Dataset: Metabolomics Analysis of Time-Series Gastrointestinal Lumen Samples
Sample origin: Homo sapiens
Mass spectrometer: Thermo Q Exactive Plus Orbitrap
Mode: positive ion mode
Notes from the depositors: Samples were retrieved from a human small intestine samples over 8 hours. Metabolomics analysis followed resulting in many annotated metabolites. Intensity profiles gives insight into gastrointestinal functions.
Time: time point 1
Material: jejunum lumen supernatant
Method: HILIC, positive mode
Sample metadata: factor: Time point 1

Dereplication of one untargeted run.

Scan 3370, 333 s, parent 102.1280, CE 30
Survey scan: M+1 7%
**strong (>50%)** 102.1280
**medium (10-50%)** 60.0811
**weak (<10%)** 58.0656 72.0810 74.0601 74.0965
Ion formula C6H16N+; adduct and structure open. Likely class: Organonitrogen compounds. Confidence 1.00.
Fragment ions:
  58.0656 = C3H8N+ (loss of C3H8)
  60.0811 = C3H10N+ (loss of C3H6)
  74.0965 = C4H12N+ (loss of C2H4)
  102.1280 = precursor

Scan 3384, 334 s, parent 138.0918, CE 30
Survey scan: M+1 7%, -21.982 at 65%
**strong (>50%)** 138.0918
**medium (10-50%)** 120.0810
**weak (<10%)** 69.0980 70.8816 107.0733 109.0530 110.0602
Ion C8H12NO+, likely [M+H]+ of C8H11NO; structure open. Confidence 0.95.
Fragment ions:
  107.0733 = C7H9N+•
  109.0530 = C6H7NO+•
  110.0602 = C6H8NO+ (loss of C2H4)
  120.0810 = C8H10N+ (loss of H2O)
  138.0918 = precursor

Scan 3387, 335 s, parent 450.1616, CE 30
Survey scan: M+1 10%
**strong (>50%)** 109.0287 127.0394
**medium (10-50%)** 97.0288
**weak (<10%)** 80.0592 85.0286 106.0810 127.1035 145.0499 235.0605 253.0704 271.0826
Ion C18H28NO12+, likely [M+NH4]+ of C18H24O12; structure open. Confidence 0.99.
Fragment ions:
  85.0286 = C4H5O2+
  97.0288 = C5H5O2+
  109.0287 = C6H5O2+
  127.0394 = C6H7O3+
  235.0605 = C12H11O5+
  253.0704 = C12H13O6+
  271.0826 = C12H15O7+

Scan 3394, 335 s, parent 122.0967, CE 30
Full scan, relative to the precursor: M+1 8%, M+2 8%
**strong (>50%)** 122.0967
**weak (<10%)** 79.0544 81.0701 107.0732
Ion formula C8H12N+; adduct and structure open. Confidence 1.00.
Fragment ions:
  79.0544 = C6H7+ (loss of C2H5N)
  81.0701 = C6H9+ (loss of C2H3N)
  107.0732 = C7H9N+•
  122.0967 = precursor

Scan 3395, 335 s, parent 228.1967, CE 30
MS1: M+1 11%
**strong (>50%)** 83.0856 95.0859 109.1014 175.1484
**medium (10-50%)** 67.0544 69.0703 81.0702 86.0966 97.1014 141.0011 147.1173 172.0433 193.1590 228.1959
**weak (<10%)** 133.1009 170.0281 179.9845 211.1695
Ion formula C13H26NO2+; adduct and structure open. Confidence 1.00.
Fragment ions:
  67.0544 = C5H7+
  69.0703 = C5H9+
  81.0702 = C6H9+
  83.0856 = C6H11+
  86.0966 = C5H12N+
  95.0859 = C7H11+
  97.1014 = C7H13+
  109.1014 = C8H13+
  133.1009 = C10H13+ (loss of C3H13NO2)
  147.1173 = C11H15+ (loss of C2H11NO2)
  175.1484 = C13H19+ (loss of 2 H2O + NH3)
  193.1590 = C13H21O+ (loss of H2O + NH3)
  211.1695 = C13H23O2+ (loss of NH3)
  228.1959 = precursor

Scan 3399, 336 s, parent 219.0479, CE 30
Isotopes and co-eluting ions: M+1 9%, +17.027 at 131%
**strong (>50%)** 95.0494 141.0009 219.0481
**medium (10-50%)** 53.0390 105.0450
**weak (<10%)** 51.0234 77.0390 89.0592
Ion formula C12H11O2S+; adduct and structure open. Likely class: Benzene and substituted derivatives. Confidence 1.00.
Fragment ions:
  53.0390 = C4H5+
  77.0390 = C6H5+
  95.0494 = C6H7O+
  141.0009 = C6H5O2S+ (loss of C6H6)
  219.0481 = precursor

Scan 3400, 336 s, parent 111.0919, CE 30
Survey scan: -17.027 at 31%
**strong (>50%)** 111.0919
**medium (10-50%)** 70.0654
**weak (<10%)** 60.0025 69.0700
Ion formula C6H11N2+; adduct and structure open. Confidence 0.99.
Fragment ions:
  69.0700 = C5H9+ (loss of CH2N2)
  70.0654 = C4H8N+ (loss of C2H3N)
  111.0919 = precursor

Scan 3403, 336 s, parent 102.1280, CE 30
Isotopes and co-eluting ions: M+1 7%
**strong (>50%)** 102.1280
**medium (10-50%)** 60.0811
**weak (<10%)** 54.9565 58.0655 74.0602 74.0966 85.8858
Ion formula C6H16N+; adduct and structure open. Likely class: Organonitrogen compounds. Confidence 1.00.
Fragment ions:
  58.0655 = C3H8N+ (loss of C3H8)
  60.0811 = C3H10N+ (loss of C3H6)
  74.0966 = C4H12N+ (loss of C2H4)
  102.1280 = precursor

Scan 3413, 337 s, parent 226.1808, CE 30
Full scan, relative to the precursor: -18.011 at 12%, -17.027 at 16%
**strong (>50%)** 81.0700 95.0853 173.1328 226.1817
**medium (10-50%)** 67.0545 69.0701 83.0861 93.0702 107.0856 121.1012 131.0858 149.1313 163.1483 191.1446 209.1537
Ion formula C13H24NO2+; adduct and structure open. Confidence 0.98.
Fragment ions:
  67.0545 = C5H7+
  69.0701 = C5H9+
  81.0700 = C6H9+
  83.0861 = C6H11+
  93.0702 = C7H9+
  95.0853 = C7H11+
  107.0856 = C8H11+
  121.1012 = C9H13+
  131.0858 = C10H11+ (loss of C3H13NO2)
  163.1483 = C12H19+ (loss of CH5NO2)
  173.1328 = C13H17+ (loss of 2 H2O + NH3)
  209.1537 = C13H21O2+ (loss of NH3)
  226.1817 = precursor

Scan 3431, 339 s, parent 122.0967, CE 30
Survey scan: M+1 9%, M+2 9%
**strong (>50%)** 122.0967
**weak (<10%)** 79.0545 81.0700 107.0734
Ion formula C8H12N+; adduct and structure open. Confidence 1.00.
Fragment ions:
  79.0545 = C6H7+ (loss of C2H5N)
  81.0700 = C6H9+ (loss of C2H3N)
  107.0734 = C7H9N+•
  122.0967 = precursor

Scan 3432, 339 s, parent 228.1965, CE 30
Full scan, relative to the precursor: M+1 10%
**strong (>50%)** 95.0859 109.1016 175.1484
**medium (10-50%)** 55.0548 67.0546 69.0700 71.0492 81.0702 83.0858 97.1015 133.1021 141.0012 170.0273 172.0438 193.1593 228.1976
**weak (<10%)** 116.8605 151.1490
Ion formula C13H26NO2+; adduct and structure open. Confidence 1.00.
Fragment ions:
  55.0548 = C4H7+
  67.0546 = C5H7+
  69.0700 = C5H9+
  71.0492 = C4H7O+
  81.0702 = C6H9+
  83.0858 = C6H11+
  95.0859 = C7H11+
  97.1015 = C7H13+
  109.1016 = C8H13+
  133.1021 = C10H13+ (loss of C3H13NO2)
  151.1490 = C11H19+ (loss of C2H7NO2)
  175.1484 = C13H19+ (loss of 2 H2O + NH3)
  193.1593 = C13H21O+ (loss of H2O + NH3)
  228.1976 = precursor

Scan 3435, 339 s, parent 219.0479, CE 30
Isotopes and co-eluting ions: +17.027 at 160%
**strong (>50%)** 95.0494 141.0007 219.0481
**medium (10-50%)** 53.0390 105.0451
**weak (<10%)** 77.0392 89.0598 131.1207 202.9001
Ion C12H11O2S+, likely [M+H]+ of C12H10O2S; structure open. Likely class: Benzene and substituted derivatives. Confidence 1.00.
Fragment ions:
  53.0390 = C4H5+
  95.0494 = C6H7O+
  141.0007 = C6H5O2S+ (loss of C6H6)
  219.0481 = precursor
Chance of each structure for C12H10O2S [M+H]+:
  0.45 Diphenylsulfone, O=S(=O)(c1ccccc1)c1ccccc1
  0.55 not listed

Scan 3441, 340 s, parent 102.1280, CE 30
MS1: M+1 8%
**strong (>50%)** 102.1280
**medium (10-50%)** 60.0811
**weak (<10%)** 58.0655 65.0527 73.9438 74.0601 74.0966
Ion formula C6H16N+; adduct and structure open. Likely class: Organonitrogen compounds. Confidence 1.00.
Fragment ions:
  58.0655 = C3H8N+ (loss of C3H8)
  60.0811 = C3H10N+ (loss of C3H6)
  74.0966 = C4H12N+ (loss of C2H4)
  102.1280 = precursor

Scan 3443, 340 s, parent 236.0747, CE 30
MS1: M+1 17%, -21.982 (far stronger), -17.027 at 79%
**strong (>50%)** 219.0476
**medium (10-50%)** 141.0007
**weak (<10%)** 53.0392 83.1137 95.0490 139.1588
[M+NH4]+ of C12H10O2S: Diphenylsulfone, O=S(=O)(c1ccccc1)c1ccccc1. Likely class: Benzene and substituted derivatives. Confidence 0.95.
Fragment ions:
  53.0392 = C4H5+
  95.0490 = C6H7O+
  141.0007 = C6H5O2S+ (loss of C6H9N)
  219.0476 = C12H11O2S+ (loss of NH3)
Chance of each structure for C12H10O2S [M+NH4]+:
  0.95 Diphenylsulfone, O=S(=O)(c1ccccc1)c1ccccc1
  0.05 not listed

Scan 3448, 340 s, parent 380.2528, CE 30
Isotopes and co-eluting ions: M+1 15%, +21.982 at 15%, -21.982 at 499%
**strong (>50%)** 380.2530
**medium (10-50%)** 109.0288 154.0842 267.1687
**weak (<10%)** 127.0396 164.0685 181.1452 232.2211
Ion C18H35N3NaO4+, likely [M+Na]+ of C18H35N3O4; structure open. Confidence 0.99.
Fragment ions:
  109.0288 = C6H5O2+
  127.0396 = C6H7O3+
  154.0842 = C6H13NNaO2+
  164.0685 = C7H11NNaO2+
  267.1687 = C12H24N2NaO3+
  380.2530 = precursor
Chance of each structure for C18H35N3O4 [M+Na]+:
  0.08 Leu-leu-leu, CC(C)CC(N)C(=O)NC(CC(C)C)C(=O)NC(CC(C)C)C(=O)O
  0.05 Leu-Leu-Ile, CCC(C)C(NC(=O)C(CC(C)C)NC(=O)C(N)CC(C)C)C(=O)O
  0.05 Leu-Ile-Ile, CCC(C)C(NC(=O)C(NC(=O)C(N)CC(C)C)C(C)CC)C(=O)O
  0.03 Ile-Leu-Leu, CCC(C)C(N)C(=O)NC(CC(C)C)C(=O)NC(CC(C)C)C(=O)O
  0.79 not listed

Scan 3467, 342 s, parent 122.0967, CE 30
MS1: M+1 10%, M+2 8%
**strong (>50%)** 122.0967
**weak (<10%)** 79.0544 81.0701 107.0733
Ion formula C8H12N+; adduct and structure open. Likely class: Pyridines and derivatives. Confidence 1.00.
Fragment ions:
  79.0544 = C6H7+ (loss of C2H5N)
  81.0701 = C6H9+ (loss of C2H3N)
  107.0733 = C7H9N+•
  122.0967 = precursor

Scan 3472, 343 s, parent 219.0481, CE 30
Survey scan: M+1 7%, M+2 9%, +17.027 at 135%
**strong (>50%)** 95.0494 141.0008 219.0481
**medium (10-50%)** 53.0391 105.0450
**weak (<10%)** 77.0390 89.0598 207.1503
Ion formula C12H11O2S+; adduct and structure open. Likely class: Benzene and substituted derivatives. Confidence 1.00.
Fragment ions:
  53.0391 = C4H5+
  95.0494 = C6H7O+
  141.0008 = C6H5O2S+ (loss of C6H6)
  219.0481 = precursor

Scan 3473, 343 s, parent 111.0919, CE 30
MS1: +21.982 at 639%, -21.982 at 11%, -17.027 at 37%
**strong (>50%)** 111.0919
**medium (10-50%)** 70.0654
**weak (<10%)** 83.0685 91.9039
Ion formula C6H11N2+; adduct and structure open. Confidence 0.99.
Fragment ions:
  70.0654 = C4H8N+ (loss of C2H3N)
  111.0919 = precursor

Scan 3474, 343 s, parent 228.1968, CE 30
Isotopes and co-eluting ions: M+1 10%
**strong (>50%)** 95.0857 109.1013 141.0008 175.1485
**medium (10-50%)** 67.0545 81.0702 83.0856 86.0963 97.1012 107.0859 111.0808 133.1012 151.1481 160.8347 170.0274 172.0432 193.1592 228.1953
Ion formula C13H26NO2+; adduct and structure open. Confidence 1.00.
Fragment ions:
  67.0545 = C5H7+
  81.0702 = C6H9+
  83.0856 = C6H11+
  86.0963 = C5H12N+
  95.0857 = C7H11+
  97.1012 = C7H13+
  107.0859 = C8H11+
  109.1013 = C8H13+
  111.0808 = C7H11O+
  133.1012 = C10H13+ (loss of C3H13NO2)
  151.1481 = C11H19+ (loss of C2H7NO2)
  175.1485 = C13H19+ (loss of 2 H2O + NH3)
  193.1592 = C13H21O+ (loss of H2O + NH3)
  228.1953 = precursor

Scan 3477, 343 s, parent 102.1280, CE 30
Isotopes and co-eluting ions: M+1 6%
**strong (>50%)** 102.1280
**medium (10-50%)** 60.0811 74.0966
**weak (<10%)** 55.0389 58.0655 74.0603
Ion formula C6H16N+; adduct and structure open. Likely class: Organonitrogen compounds. Confidence 1.00.
Fragment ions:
  58.0655 = C3H8N+ (loss of C3H8)
  60.0811 = C3H10N+ (loss of C3H6)
  74.0966 = C4H12N+ (loss of C2H4)
  102.1280 = precursor
